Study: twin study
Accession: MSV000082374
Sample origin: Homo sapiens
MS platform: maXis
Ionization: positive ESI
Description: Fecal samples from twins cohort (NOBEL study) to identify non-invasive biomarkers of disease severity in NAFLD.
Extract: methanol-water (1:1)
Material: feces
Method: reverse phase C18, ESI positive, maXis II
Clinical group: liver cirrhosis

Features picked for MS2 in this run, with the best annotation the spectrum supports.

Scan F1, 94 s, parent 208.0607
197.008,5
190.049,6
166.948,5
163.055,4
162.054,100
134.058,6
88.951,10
Ion C10H10NO4+, likely [M+H]+ of C10H9NO4; structure open. Estimated probability 0.95.
Chance of each structure for C10H9NO4 [M+H]+: 8% 2-(6-hydroxy-2-oxo-1,3-dihydroindol-3-yl)acetic acid, O=C(O)CC1C(=O)Nc2cc(O)ccc21 | 7% 2-(7-hydroxy-2-oxo-1,3-dihydroindol-3-yl)acetic acid, O=C(O)CC1C(=O)Nc2c(O)cccc21 | 5% 2-(5-hydroxy-2-oxo-1,3-dihydroindol-3-yl)acetic acid, O=C(O)CC1C(=O)Nc2ccc(O)cc21 (in silico) | 80% not listed
Peaks: 162.054 C9H8NO2+ (loss of CH2O2) | 190.049 C10H8NO3+ (loss of H2O)

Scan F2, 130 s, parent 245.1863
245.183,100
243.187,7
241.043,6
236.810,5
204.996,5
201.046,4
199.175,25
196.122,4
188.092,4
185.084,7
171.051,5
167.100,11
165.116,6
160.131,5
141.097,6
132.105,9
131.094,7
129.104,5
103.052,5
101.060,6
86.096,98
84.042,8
Ion C12H25N2O3+, likely [M+H]+ of C12H24N2O3; structure open. Likely class: Carboxylic acids and derivatives. Estimated probability 0.90.
Chance of each structure for C12H24N2O3 [M+H]+: 17% Leucylleucine, CC(C)CC(N)C(=O)NC(CC(C)C)C(=O)O | 11% H-Leu-Ile-OH, CCC(C)C(NC(=O)C(N)CC(C)C)C(=O)O | 6% H-Ile-Leu-OH, CCC(C)C(N)C(=O)NC(CC(C)C)C(=O)O | 4% 2-(2-aminohexanoylamino)-4-methylpentanoic acid, CCCCC(N)C(=O)NC(CC(C)C)C(=O)O | 4% Isoleucylisoleucine, CCC(C)C(N)C(=O)NC(C(=O)O)C(C)CC | 58% not listed
Peaks: 86.096 C5H12N+ | 101.060 C5H9O2+ | 245.183 precursor

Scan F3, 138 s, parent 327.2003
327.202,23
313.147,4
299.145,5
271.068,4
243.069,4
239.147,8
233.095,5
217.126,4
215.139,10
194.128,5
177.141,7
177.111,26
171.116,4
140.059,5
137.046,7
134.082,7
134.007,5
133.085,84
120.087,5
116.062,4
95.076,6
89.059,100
heptaethylene glycol, OCCOCCOCCOCCOCCOCCOCCO; C14H30O8, [M+H]+. No standard was run. Likely class: Organooxygen compounds. Estimated probability 0.91.
Chance of each structure for C14H30O8 [M+H]+: 91% heptaethylene glycol, OCCOCCOCCOCCOCCOCCOCCO | 9% not listed
Peaks: 89.059 C4H9O2+ from *CCOCCO | 133.085 C6H13O3+ from *CCOCCOCCO | 171.116 C13H15+ | 177.111 C8H17O4+ from *CCOCCOCCOCCO | 239.147 C10H23O6+ from *OCCOCCOCCOCCOCCO | 327.202 precursor

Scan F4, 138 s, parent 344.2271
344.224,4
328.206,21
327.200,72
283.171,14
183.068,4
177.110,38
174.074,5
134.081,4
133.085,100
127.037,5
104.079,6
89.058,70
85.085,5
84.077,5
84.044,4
heptaethylene glycol, OCCOCCOCCOCCOCCOCCOCCO; C14H30O8, [M+NH4]+. No standard was run. Estimated probability 0.92.
Chance of each structure for C14H30O8 [M+NH4]+: 92% heptaethylene glycol, OCCOCCOCCOCCOCCOCCOCCO | 8% not listed
Peaks: 89.058 C4H9O2+ from *CCOCCO | 133.085 C6H13O3+ from *CCOCCOCCO | 177.110 C8H17O4+ from *CCOCCOCCOCCO | 327.200 C14H31O8+ (loss of NH3) | 344.224 precursor

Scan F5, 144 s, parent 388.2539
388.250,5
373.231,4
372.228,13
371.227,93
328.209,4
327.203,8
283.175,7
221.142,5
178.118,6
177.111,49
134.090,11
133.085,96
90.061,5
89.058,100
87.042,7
Octaethylene glycol, OCCOCCOCCOCCOCCOCCOCCOCCO; C16H34O9, [M+NH4]+. No standard was run. Likely class: Organooxygen compounds. Estimated probability 0.90.
Chance of each structure for C16H34O9 [M+NH4]+: 90% Octaethylene glycol, OCCOCCOCCOCCOCCOCCOCCOCCO | 10% not listed
Peaks: 89.058 C4H9O2+ from *CCOCCO | 133.085 C6H13O3+ from *CCOCCOCCO | 177.111 C8H17O4+ from *CCOCCOCCOCCO | 371.227 C16H35O9+ (loss of NH3) | 388.250 precursor

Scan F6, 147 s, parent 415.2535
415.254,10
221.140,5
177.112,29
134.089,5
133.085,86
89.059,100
Putatively Nonaethylene glycol (C18H38O10, [M+H]+): OCCOCCOCCOCCOCCOCCOCCOCCOCCO. Class: Organic oxygen compounds / Organooxygen compounds.
Peaks: 89.059 C4H9O2+ from *CCOCCO | 133.085 C6H13O3+ from *CCOCCOCCO | 415.254 precursor

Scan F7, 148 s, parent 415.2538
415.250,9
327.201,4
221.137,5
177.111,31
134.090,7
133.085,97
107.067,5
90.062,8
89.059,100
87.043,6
C18H38O10, seen as [M+H]+. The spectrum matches Nonaethylene glycol, O(CCOCCOCCO)CCOCCOCCOCCOCCOCCO (MSI level 2).
Peaks: 87.043 C4H7O2+ | 89.059 C4H9O2+ from *CCOCCO | 133.085 C6H13O3+ from *CCOCCOCCO | 177.111 C8H17O4+ from *CCOCCOCCOCCO | 221.137 C10H21O5+ from *CCOCCOCCOCCOCCO | 327.201 C14H31O8+ from *OCCOCCOCCOCCOCCOCCOCCO | 415.250 precursor

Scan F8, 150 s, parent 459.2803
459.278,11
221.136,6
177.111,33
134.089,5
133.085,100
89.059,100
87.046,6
C20H42O11, [M+H]+: decaethylene glycol or an isomer (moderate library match). OCCOCCOCCOCCOCCOCCOCCOCCOCCOCCO. Compound class: Organic oxygen compounds > Organooxygen compounds.
Peaks: 89.059 C4H9O2+ | 133.085 C6H13O3+ | 177.111 C8H17O4+ | 221.136 C10H21O5+ | 459.278 precursor

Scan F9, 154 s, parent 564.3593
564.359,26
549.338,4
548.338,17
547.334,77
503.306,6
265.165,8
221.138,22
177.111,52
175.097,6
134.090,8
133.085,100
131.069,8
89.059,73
dodecaethylene glycol, OCCOCCOCCOCCOCCOCCOCCOCCOCCOCCOCCOCCO; C24H50O13, [M+NH4]+. No standard was run. Likely class: Organooxygen compounds. Estimated probability 0.97.
Chance of each structure for C24H50O13 [M+NH4]+: 97% dodecaethylene glycol, OCCOCCOCCOCCOCCOCCOCCOCCOCCOCCOCCOCCO | 3% not listed
Peaks: 89.059 C4H9O2+ from *CCOCCO | 131.069 C6H11O3+ | 133.085 C6H13O3+ from *CCOCCOCCO | 177.111 C8H17O4+ from *CCOCCOCCOCCO | 221.138 C10H21O5+ from *CCOCCOCCOCCOCCO | 503.306 C22H47O12+ from *OCCOCCOCCOCCOCCOCCOCCOCCOCCOCCOCCO | 564.359 precursor

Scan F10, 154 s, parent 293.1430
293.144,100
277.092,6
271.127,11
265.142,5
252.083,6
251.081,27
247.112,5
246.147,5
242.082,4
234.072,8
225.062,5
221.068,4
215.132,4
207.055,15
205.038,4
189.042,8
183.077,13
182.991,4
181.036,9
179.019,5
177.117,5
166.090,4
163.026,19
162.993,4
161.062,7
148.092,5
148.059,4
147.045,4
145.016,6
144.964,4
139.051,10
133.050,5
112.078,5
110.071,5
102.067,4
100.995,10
Unknown.

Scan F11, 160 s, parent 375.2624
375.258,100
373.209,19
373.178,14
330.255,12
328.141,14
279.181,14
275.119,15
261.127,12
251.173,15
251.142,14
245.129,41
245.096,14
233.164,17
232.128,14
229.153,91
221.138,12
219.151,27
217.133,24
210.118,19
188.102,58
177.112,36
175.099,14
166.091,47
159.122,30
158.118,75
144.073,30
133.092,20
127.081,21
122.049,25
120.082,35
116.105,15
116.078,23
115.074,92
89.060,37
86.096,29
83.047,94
No annotation.

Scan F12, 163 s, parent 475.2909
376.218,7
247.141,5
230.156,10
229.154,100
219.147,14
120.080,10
Ion C25H39N4O5+, likely [M+H]+ of C25H38N4O5; structure open. Estimated probability 0.99.
Chance of each structure for C25H38N4O5 [M+H]+: 12% CCC(C)C(NC(=O)C1CCCN1C(=O)C(Cc1ccccc1)NC(=O)C(N)C(C)C)C(=O)O (in silico) | 5% CC(C)CC(NC(=O)C1CCCN1C(=O)C(Cc1ccccc1)NC(=O)C(N)C(C)C)C(=O)O (in silico) | 83% not listed
Peaks: 120.080 C8H10N+ | 219.147 C13H19N2O+ | 229.154 C11H21N2O3+ | 247.141 C14H19N2O2+

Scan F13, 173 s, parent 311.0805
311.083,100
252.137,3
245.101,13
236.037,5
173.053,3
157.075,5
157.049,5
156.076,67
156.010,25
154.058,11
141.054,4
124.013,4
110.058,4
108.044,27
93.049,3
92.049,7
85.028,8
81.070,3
[M+H]+ of C12H14N4O4S. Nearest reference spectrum Sulfadimethoxine, COc1cc(NS(=O)(=O)c2ccc(N)cc2)nc(OC)n1; the fit is partial, so an isomer is as likely. The spectrum does not separate it from Sulfadoxine (COc1ncnc(NS(=O)(=O)c2ccc(N)cc2)c1OC).
Peaks: 92.049 C6H6N+ | 108.044 C6H6NO+ | 141.054 C7H9O3+ | 156.010 C6H6NO2S+ | 156.076 C6H10N3O2+ | 245.101 C12H13N4O2+ (loss of H2O2S) | 311.083 precursor

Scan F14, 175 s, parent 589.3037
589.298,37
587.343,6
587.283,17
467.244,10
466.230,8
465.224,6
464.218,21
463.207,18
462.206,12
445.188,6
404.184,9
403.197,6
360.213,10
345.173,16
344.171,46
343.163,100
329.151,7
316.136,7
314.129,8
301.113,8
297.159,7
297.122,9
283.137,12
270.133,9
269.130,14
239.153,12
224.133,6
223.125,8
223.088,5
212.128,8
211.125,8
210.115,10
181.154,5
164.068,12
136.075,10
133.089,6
Unknown.

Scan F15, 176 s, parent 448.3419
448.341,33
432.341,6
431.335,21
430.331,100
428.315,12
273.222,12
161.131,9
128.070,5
Composition C27H46NO4+; not identified further. Likely class: Steroids and steroid derivatives. Estimated probability 1.00.
Peaks: 128.070 C6H10NO2+ | 161.131 C12H17+ | 430.331 C27H44NO3+ (loss of H2O) | 448.341 precursor

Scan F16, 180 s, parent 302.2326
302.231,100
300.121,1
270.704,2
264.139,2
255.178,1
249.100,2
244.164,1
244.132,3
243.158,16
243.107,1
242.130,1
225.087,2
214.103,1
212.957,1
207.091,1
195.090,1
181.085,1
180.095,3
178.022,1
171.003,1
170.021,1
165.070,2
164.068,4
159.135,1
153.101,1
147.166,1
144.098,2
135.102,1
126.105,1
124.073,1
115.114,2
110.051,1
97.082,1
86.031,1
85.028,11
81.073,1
Composition C16H32NO4+; not identified further. Estimated probability 0.97.
Peaks: 85.028 C4H5O2+ | 243.158 C13H23O4+ (loss of C3H9N) | 302.231 precursor

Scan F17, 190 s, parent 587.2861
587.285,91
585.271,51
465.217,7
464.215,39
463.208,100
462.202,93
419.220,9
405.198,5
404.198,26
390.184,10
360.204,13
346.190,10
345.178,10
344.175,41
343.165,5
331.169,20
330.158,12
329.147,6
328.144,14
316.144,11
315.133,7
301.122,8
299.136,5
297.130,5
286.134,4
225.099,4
Ion C33H39N4O6+, likely [M+H]+ of C33H38N4O6; structure open. Likely class: Tetrapyrroles and derivatives. Estimated probability 0.94.
Chance of each structure for C33H38N4O6 [M+H]+: 30% C=CC1=C(C)C(Cc2[nH]c(C=c3[nH]c(=CC4=NC(=O)C(C)C4=CC)c(C)c3CCC(=O)O)c(CCC(=O)O)c2C)NC1=O | 70% not listed
Peaks: 297.130 C15H21O6+ | 299.136 C17H19N2O3+ | 301.122 C21H17O2+ | 315.133 C17H19N2O4+ | 330.158 C21H20N3O+ | 331.169 C23H23O2+ | 346.190 C22H24N3O+ | 360.204 C23H26N3O+ | 390.184 C28H24NO+ | 404.198 C29H26NO+ | 405.198 C21H29N2O6+ | 463.208 C28H31O6+ | 464.215 C26H30N3O5+ | 587.285 precursor

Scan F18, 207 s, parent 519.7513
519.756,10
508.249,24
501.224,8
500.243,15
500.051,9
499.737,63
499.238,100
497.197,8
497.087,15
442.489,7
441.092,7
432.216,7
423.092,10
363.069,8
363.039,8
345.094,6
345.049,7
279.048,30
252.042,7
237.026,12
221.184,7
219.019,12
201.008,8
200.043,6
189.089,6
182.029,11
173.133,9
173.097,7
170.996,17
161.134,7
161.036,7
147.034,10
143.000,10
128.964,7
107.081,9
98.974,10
No annotation.
